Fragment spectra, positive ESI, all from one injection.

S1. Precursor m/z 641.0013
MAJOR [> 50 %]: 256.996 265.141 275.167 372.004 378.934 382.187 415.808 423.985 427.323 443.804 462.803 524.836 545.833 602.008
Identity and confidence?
No annotation. Observed at 152 s.

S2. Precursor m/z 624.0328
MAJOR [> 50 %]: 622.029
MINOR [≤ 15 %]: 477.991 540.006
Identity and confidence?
No confident match or formula. Observed at 289 s.

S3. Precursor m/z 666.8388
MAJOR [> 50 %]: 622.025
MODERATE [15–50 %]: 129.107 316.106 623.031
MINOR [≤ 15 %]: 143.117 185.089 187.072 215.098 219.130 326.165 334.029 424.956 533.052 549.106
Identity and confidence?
No confident match or formula. Observed at 221 s.

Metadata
Source: Mus musculus
Mass spectrometer: maXis
Preparation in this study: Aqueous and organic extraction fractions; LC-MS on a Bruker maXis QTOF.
Extract: aqueous
Study: Mouse dataset
Accession: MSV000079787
